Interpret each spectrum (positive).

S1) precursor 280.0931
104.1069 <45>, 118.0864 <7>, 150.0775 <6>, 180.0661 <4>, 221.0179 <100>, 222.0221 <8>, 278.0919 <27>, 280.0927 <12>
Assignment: C8H20NO6P, seen as [M+Na]+; assigned to Glycero-3-phosphocholine, C[N+](C)(C)CCOP(=O)([O-])OCC(O)CO. Likely class: Glycerophospholipids. Elutes at 141 s.
Ranked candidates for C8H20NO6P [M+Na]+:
- Glycero-3-phosphocholine, C[N+](C)(C)CCOP(=O)([O-])OCC(O)CO, p=0.93
- not listed, p=0.07
Assigned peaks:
- 104.1069 C5H14NO+ choline
- 118.0864 C5H12NO2+
- 221.0179 C5H11NaO6P+
- 280.0927 C8H20NNaO6P+ precursor

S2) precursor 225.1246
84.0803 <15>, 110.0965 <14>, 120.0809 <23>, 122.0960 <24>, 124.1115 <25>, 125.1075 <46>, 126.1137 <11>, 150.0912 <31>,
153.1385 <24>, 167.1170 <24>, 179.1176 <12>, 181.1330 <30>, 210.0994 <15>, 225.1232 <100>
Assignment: Likely formula C11H16N2O3 ([M+H]+, ion C11H17N2O3+). Elutes at 148 s.
Assigned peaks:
- 84.0803 C5H10N+
- 110.0965 C7H12N+
- 120.0809 C8H10N+
- 122.0960 C8H12N+
- 124.1115 C8H14N+
- 125.1075 C7H13N2+
- 150.0912 C9H12NO+
- 153.1385 C9H17N2+
- 167.1170 C9H15N2O+
- 179.1176 C10H15N2O+
- 181.1330 C10H17N2O+
- 210.0994 C10H14N2O3+•
- 225.1232 C11H17N2O3+ precursor

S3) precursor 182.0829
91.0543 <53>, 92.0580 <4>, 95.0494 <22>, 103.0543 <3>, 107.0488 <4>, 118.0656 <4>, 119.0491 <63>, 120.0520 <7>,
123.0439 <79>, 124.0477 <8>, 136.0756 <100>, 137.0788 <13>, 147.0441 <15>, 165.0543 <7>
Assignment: Tyrosine, C9H11NO3, [M+H]+, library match (level 2). SMILES NC(Cc1ccc(O)cc1)C(=O)O. (Organic acids and derivatives / Carboxylic acids and derivatives). Elutes at 166 s.
Assigned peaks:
- 91.0543 C7H7+
- 95.0494 C6H7O+
- 103.0543 C8H7+
- 118.0656 C8H8N+
- 119.0491 C8H7O+
- 123.0439 C7H7O2+
- 136.0756 C8H10NO+
- 147.0441 C9H7O2+

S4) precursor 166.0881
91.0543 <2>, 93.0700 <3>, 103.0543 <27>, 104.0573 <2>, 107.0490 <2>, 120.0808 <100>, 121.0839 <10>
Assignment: C9H11NO2, seen as [M+H]+. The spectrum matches Phenylalanine, NC(Cc1ccccc1)C(=O)O (MSI level 2). Compound class: Organic acids and derivatives > Carboxylic acids and derivatives. Elutes at 215 s.
Assigned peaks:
- 91.0543 C7H7+
- 93.0700 C7H9+
- 103.0543 C8H7+
- 107.0490 C7H7O+
- 120.0808 C8H10N+

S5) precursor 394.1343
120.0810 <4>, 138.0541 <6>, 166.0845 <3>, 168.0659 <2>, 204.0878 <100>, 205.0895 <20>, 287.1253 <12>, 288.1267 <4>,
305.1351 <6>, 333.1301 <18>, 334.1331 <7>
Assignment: Unknown. Elutes at 221 s.

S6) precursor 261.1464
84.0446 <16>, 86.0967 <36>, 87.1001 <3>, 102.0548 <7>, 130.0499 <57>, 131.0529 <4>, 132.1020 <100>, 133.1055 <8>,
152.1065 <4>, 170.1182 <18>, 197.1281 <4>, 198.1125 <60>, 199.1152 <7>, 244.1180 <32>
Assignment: Level 2: gamma-Glutamylleucine | C11H20N2O5 | [M+H]+ | CC(C)CC(NC(=O)CCC(N)C(=O)O)C(=O)O A positional isomer or stereoisomer could give the same spectrum. Compound class: Carboxylic acids and derivatives. Elutes at 365 s.
Assigned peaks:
- 84.0446 C4H6NO+
- 86.0967 C5H12N+
- 102.0548 C4H8NO2+
- 130.0499 C5H8NO3+
- 132.1020 C6H14NO2+
- 152.1065 C9H14NO+
- 170.1182 C9H16NO2+
- 198.1125 C10H16NO3+
- 244.1180 C11H18NO5+

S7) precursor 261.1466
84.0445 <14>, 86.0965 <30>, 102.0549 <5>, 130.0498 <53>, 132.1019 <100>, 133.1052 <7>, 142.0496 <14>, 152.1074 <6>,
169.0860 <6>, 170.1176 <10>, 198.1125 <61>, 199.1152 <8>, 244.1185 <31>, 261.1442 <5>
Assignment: [M+H]+ of gamma-Glutamylleucine (C11H20N2O5); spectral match. CC(C)CC(NC(=O)CCC(N)C(=O)O)C(=O)O Isomers are not excluded. Class: Organic acids and derivatives > Carboxylic acids and derivatives. Elutes at 397 s.
Assigned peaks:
- 84.0445 C4H6NO+
- 86.0965 C5H12N+
- 102.0549 C4H8NO2+
- 130.0498 C5H8NO3+
- 132.1019 C6H14NO2+
- 142.0496 C6H8NO3+
- 152.1074 C9H14NO+
- 169.0860 C9H13O3+
- 170.1176 C9H16NO2+
- 198.1125 C10H16NO3+
- 244.1185 C11H18NO5+
- 261.1442 C11H21N2O5+ precursor

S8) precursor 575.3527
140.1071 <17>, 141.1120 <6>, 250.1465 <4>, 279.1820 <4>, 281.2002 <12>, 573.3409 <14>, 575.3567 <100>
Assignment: Unknown. Elutes at 570 s.

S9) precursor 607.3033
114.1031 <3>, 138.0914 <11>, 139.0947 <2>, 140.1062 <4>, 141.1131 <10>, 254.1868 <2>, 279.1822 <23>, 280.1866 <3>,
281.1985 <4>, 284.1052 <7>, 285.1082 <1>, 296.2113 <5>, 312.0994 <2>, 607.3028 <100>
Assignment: Composition C29H44ClN6O6+; not identified further. Likely class: Carboxylic acids and derivatives. Elutes at 646 s.
Assigned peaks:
- 114.1031 C5H12N3+
- 138.0914 C8H12NO+
- 141.1131 C6H13N4+
- 254.1868 C13H24N3O2+
- 607.3028 C29H44ClN6O6+ precursor

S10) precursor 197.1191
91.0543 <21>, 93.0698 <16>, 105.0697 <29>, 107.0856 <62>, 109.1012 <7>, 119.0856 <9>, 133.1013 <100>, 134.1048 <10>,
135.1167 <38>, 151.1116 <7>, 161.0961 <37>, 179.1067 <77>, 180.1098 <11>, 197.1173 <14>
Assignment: Level 2: Loliolide | C11H16O3 | [M+H]+ | CC1(C)CC(O)CC2(C)OC(=O)C=C12. Class: Organoheterocyclic compounds > Benzofurans. Elutes at 709 s.
Assigned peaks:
- 91.0543 C7H7+
- 93.0698 C7H9+
- 105.0697 C8H9+
- 107.0856 C8H11+
- 109.1012 C8H13+
- 119.0856 C9H11+
- 133.1013 C10H13+
- 135.1167 C10H15+
- 151.1116 C10H15O+
- 161.0961 C11H13O+
- 179.1067 C11H15O2+
- 197.1173 C11H17O3+ precursor

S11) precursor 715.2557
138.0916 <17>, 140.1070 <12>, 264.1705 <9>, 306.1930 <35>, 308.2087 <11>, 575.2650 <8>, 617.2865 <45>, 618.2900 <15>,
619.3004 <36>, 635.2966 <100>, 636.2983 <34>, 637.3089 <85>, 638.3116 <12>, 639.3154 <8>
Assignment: Likely formula C30H43ClN6O10S ([M+H]+, ion C30H44ClN6O10S+). Likely class: Carboxylic acids and derivatives. Elutes at 718 s.
Ranked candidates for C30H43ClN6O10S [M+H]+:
- CC(C)CC(NC(=O)C(O)Cc1ccc(O)c(Cl)c1)C(=O)N1C(C(=O)NC2CCCN(C(=N)N)C2O)CC2C=CC(OS(=O)(=O)O)CC21 (in silico), p=0.13
- CCC(C)C(NC(=O)C(O)Cc1ccc(O)c(Cl)c1)C(=O)N1C(C(=O)NC2CCCN(C(=N)N)C2O)CC2C=CC(OS(=O)(=O)O)CC21 (in silico), p=0.05
- not listed, p=0.82
Assigned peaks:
- 138.0916 C8H12NO+
- 140.1070 C8H14NO+
- 264.1705 C14H22N3O2+
- 635.2966 C30H44ClN6O7+

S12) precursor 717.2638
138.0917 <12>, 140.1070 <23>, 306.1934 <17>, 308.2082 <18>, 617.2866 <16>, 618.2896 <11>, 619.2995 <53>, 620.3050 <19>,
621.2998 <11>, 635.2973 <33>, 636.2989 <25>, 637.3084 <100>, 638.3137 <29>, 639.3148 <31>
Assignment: No confident match or formula. Elutes at 725 s.

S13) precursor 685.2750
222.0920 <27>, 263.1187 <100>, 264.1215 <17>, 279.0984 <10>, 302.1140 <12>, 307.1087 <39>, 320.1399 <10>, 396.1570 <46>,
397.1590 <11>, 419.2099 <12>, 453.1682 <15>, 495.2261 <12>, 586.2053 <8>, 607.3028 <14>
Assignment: No annotation. Elutes at 740 s.

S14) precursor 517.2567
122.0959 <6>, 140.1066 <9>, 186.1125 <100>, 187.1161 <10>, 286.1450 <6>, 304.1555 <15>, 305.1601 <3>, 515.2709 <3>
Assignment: Unassigned. Elutes at 745 s.

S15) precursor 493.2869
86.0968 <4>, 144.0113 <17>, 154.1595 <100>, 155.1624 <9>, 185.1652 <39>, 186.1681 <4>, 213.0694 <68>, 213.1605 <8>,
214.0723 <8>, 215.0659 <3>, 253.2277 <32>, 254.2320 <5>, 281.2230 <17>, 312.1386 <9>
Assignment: Unassigned. Elutes at 756 s.

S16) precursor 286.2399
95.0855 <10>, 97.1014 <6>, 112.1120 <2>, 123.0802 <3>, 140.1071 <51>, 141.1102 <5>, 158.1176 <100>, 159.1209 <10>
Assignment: Likely formula C16H31NO3 ([M+H]+, ion C16H32NO3+). Elutes at 811 s.
Assigned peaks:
- 95.0855 C7H11+
- 97.1014 C7H13+
- 140.1071 C8H14NO+
- 158.1176 C8H16NO2+

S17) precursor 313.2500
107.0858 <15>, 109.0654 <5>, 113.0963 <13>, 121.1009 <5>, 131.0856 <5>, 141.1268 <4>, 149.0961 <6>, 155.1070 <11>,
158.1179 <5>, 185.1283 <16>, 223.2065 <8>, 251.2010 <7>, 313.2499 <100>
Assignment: Formula C17H32N2O3 ([M+H]+), rings plus double bonds: 3. No structure assigned. Elutes at 868 s.
Assigned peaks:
- 107.0858 C8H11+
- 109.0654 C7H9O+
- 113.0963 C7H13O+
- 121.1009 C9H13+
- 131.0856 C10H11+
- 141.1268 C9H17O+
- 149.0961 C10H13O+
- 155.1070 C9H15O2+
- 158.1179 C8H16NO2+
- 185.1283 C9H17N2O2+
- 223.2065 C15H27O+
- 251.2010 C16H27O2+
- 313.2499 C17H33N2O3+ precursor

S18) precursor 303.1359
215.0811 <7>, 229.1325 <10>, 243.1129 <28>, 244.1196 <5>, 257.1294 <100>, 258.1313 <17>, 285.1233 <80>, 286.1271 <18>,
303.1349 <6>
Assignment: Likely formula C16H18N2O4 ([M+H]+, ion C16H19N2O4+). Elutes at 890 s.
Assigned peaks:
- 215.0811 C12H11N2O2+
- 229.1325 C14H17N2O+
- 243.1129 C14H15N2O2+
- 257.1294 C15H17N2O2+
- 285.1233 C16H17N2O3+
- 303.1349 C16H19N2O4+ precursor

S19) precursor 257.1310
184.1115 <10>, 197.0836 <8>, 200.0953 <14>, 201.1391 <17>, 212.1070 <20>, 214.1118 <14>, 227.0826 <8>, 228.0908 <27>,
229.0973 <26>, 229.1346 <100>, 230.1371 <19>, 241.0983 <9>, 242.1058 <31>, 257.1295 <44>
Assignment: Composition C15H17N2O2+; not identified further. Elutes at 1032 s.
Assigned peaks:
- 184.1115 C13H14N+
- 200.0953 C12H12N2O+•
- 201.1391 C13H17N2+
- 212.1070 C14H14NO+
- 214.1118 C13H14N2O+•
- 227.0826 C13H11N2O2+
- 228.0908 C13H12N2O2+•
- 229.0973 C13H13N2O2+
- 229.1346 C14H17N2O+
- 241.0983 C14H13N2O2+
- 242.1058 C14H14N2O2+•
- 257.1295 C15H17N2O2+ precursor

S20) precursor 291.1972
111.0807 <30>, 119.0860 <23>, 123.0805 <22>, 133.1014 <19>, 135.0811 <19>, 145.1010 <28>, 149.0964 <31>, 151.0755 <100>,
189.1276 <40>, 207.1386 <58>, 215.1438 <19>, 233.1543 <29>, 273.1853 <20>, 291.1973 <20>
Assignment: Composition C18H27O3+; not identified further. Elutes at 1087 s.
Assigned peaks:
- 111.0807 C7H11O+
- 119.0860 C9H11+
- 123.0805 C8H11O+
- 133.1014 C10H13+
- 135.0811 C9H11O+
- 145.1010 C11H13+
- 149.0964 C10H13O+
- 151.0755 C9H11O2+
- 189.1276 C13H17O+
- 207.1386 C13H19O2+
- 215.1438 C15H19O+
- 233.1543 C15H21O2+
- 273.1853 C18H25O2+
- 291.1973 C18H27O3+ precursor

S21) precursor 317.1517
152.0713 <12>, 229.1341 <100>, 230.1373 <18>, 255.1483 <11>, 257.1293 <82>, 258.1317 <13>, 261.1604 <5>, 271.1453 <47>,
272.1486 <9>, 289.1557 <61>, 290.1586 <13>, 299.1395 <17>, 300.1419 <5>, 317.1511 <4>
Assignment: Likely formula C17H20N2O4 ([M+H]+, ion C17H21N2O4+). Likely class: Tetrapyrroles and derivatives. Elutes at 1095 s.
Ranked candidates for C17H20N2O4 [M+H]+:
- CCC1=C(C)C(=O)NC1=Cc1[nH]c(C=O)c(CCC(=O)O)c1C (in silico), p=0.11
- CCC1=C(C)C(=Cc2[nH]c(C=O)c(CCC(=O)O)c2C)NC1=O (in silico), p=0.05
- not listed, p=0.84
Assigned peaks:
- 152.0713 C8H10NO2+
- 229.1341 C14H17N2O+
- 255.1483 C16H19N2O+
- 257.1293 C15H17N2O2+
- 261.1604 C15H21N2O2+
- 271.1453 C16H19N2O2+
- 289.1557 C16H21N2O3+
- 299.1395 C17H19N2O3+
- 317.1511 C17H21N2O4+ precursor

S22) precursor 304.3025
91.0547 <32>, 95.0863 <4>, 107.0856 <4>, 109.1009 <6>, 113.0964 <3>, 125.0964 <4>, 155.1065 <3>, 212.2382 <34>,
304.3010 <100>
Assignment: [M]+ of C21H38N: Benzododecinium, CCCCCCCCCCCC[N+](C)(C)Cc1ccccc1, or an isomer much like it. Likely class: Benzene and substituted derivatives. Elutes at 1098 s.
Ranked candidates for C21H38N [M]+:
- Benzododecinium, CCCCCCCCCCCC[N+](C)(C)Cc1ccccc1, p=0.95
- not listed, p=0.05
Assigned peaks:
- 91.0547 C7H7+
- 95.0863 C7H11+
- 107.0856 C8H11+
- 109.1009 C8H13+
- 212.2382 C14H30N+
- 304.3010 C21H38N+ precursor

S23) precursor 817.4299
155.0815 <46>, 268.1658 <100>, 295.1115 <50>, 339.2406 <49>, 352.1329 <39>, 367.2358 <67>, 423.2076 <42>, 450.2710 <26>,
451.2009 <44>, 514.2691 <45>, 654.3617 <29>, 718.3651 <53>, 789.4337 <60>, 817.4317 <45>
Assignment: Likely formula C39H60N8O9S ([M+H]+, ion C39H61N8O9S+). Likely class: Carboxylic acids and derivatives. Elutes at 1136 s.
Assigned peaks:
- 155.0815 C7H11N2O2+
- 268.1658 C13H22N3O3+
- 718.3651 C34H52N7O8S+
- 789.4337 C38H61N8O8S+
- 817.4317 C39H61N8O9S+ precursor

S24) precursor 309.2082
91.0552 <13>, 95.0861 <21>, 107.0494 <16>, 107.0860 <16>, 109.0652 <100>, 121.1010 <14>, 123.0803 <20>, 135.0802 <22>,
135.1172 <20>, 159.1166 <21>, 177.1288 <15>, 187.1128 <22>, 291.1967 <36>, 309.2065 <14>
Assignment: Composition C18H29O4+; not identified further. Elutes at 1139 s.
Assigned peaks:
- 91.0552 C7H7+
- 95.0861 C7H11+
- 107.0494 C7H7O+
- 107.0860 C8H11+
- 109.0652 C7H9O+
- 121.1010 C9H13+
- 123.0803 C8H11O+
- 135.0802 C9H11O+
- 135.1172 C10H15+
- 159.1166 C12H15+
- 177.1288 C12H17O+
- 291.1967 C18H27O3+
- 309.2065 C18H29O4+ precursor

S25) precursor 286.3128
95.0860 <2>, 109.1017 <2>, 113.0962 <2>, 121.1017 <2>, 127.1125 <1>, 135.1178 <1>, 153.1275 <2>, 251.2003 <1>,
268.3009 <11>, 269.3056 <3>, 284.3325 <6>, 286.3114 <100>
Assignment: Likely formula C18H39NO ([M+H]+, ion C18H40NO+). Elutes at 1261 s.
Ranked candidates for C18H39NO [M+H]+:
- 1-(pentadecylamino)propan-2-ol, CCCCCCCCCCCCCCCNCC(C)O, p=0.26
- not listed, p=0.74
Assigned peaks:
- 95.0860 C7H11+
- 109.1017 C8H13+
- 113.0962 C7H13O+
- 127.1125 C8H15O+
- 268.3009 C18H38N+
- 286.3114 C18H40NO+ precursor

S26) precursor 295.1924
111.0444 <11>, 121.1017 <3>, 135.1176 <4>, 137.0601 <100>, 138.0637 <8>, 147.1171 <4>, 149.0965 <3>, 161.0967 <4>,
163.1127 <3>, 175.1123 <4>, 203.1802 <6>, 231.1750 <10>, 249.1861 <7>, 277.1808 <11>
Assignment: Likely formula C17H26O4 ([M+H]+, ion C17H27O4+). Elutes at 1286 s.
Assigned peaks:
- 111.0444 C6H7O2+
- 137.0601 C8H9O2+
- 147.1171 C11H15+
- 161.0967 C11H13O+
- 203.1802 C15H23+
- 231.1750 C16H23O+
- 249.1861 C16H25O2+
- 277.1808 C17H25O3+

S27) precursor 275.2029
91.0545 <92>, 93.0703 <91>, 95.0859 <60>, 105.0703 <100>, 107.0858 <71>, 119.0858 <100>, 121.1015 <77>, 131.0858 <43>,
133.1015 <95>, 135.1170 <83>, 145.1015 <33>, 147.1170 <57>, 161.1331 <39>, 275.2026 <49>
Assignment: Composition C18H27O2+; not identified further. Likely class: Fatty Acyls. Elutes at 1330 s.
Assigned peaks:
- 91.0545 C7H7+
- 93.0703 C7H9+
- 95.0859 C7H11+
- 105.0703 C8H9+
- 107.0858 C8H11+
- 119.0858 C9H11+
- 121.1015 C9H13+
- 131.0858 C10H11+
- 133.1015 C10H13+
- 135.1170 C10H15+
- 145.1015 C11H13+
- 147.1170 C11H15+
- 161.1331 C12H17+
- 275.2026 C18H27O2+ precursor

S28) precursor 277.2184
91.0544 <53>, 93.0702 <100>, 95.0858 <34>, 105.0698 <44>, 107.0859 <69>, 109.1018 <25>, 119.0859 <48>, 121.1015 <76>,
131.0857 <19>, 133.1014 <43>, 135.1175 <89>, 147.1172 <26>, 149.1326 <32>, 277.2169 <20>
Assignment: Composition C18H29O2+; not identified further. Elutes at 1332 s.
Assigned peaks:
- 91.0544 C7H7+
- 93.0702 C7H9+
- 95.0858 C7H11+
- 105.0698 C8H9+
- 107.0859 C8H11+
- 109.1018 C8H13+
- 119.0859 C9H11+
- 121.1015 C9H13+
- 131.0857 C10H11+
- 133.1014 C10H13+
- 135.1175 C10H15+
- 147.1172 C11H15+
- 149.1326 C11H17+
- 277.2169 C18H29O2+ precursor

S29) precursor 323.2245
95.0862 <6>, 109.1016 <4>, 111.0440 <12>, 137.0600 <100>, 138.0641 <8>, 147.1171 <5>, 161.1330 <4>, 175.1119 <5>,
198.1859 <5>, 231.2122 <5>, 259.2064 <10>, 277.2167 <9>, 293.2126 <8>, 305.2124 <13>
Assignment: Composition C19H31O4+; not identified further. Elutes at 1383 s.
Assigned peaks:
- 95.0862 C7H11+
- 109.1016 C8H13+
- 111.0440 C6H7O2+
- 137.0600 C8H9O2+
- 147.1171 C11H15+
- 161.1330 C12H17+
- 175.1119 C12H15O+
- 231.2122 C17H27+
- 259.2064 C18H27O+
- 277.2167 C18H29O2+
- 293.2126 C18H29O3+
- 305.2124 C19H29O3+

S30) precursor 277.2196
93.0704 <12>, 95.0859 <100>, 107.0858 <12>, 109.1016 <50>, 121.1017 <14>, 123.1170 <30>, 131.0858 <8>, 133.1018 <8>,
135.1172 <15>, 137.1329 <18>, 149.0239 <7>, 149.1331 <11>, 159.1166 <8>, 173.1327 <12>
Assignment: Composition C18H29O2+; not identified further. Elutes at 1398 s.
Assigned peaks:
- 93.0704 C7H9+
- 95.0859 C7H11+
- 107.0858 C8H11+
- 109.1016 C8H13+
- 121.1017 C9H13+
- 123.1170 C9H15+
- 131.0858 C10H11+
- 133.1018 C10H13+
- 135.1172 C10H15+
- 137.1329 C10H17+
- 149.1331 C11H17+
- 159.1166 C12H15+
- 173.1327 C13H17+

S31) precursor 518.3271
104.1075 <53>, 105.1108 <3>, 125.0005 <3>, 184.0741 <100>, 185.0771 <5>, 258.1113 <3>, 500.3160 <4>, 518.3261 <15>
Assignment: Lipid: LPC 18:3 (C26H48NO7P, [M+H]+). Elutes at 1420 s.
Assigned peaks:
- 104.1075 C5H14NO+
- 184.0741 C5H15NO4P+
- 500.3160 C26H47NO6P+
- 518.3261 C26H49NO7P+ precursor

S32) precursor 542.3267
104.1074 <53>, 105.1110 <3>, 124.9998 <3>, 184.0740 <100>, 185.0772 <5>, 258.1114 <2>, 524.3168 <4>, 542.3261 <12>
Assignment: Level 3: LPC 20:5 | C28H48NO7P | [M+H]+. Elutes at 1423 s.
Assigned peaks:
- 104.1074 C5H14NO+
- 184.0740 C5H15NO4P+
- 524.3168 C28H47NO6P+
- 542.3261 C28H49NO7P+ precursor

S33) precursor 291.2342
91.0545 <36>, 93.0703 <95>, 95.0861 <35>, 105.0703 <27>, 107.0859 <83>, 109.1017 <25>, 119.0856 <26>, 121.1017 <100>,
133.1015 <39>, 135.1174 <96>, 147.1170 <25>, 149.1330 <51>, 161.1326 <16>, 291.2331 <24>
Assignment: Composition C19H31O2+; not identified further. Likely class: Fatty Acyls. Elutes at 1435 s.
Assigned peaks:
- 91.0545 C7H7+
- 93.0703 C7H9+
- 95.0861 C7H11+
- 105.0703 C8H9+
- 107.0859 C8H11+
- 109.1017 C8H13+
- 119.0856 C9H11+
- 121.1017 C9H13+
- 133.1015 C10H13+
- 135.1174 C10H15+
- 147.1170 C11H15+
- 149.1330 C11H17+
- 161.1326 C12H17+
- 291.2331 C19H31O2+ precursor

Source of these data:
Source given for the study: freshwater phytoplankton environmental sample
Instrument: impact
Study design: Phytoplankton and cyanopeptide profiles were studied in three hypertrophic fishponds sampled monthly from April to September. Plankton-net biomass extracts were analysed by LC-MS/MS and GNPS molecular networking.
Run details: setting: eutrophic fishpond; extract: 75% methanol in water; material: plankton net biomass from pond surface water; method: C18 reversed-phase, ESI positive, Bruker Impact HD QTOF
Title: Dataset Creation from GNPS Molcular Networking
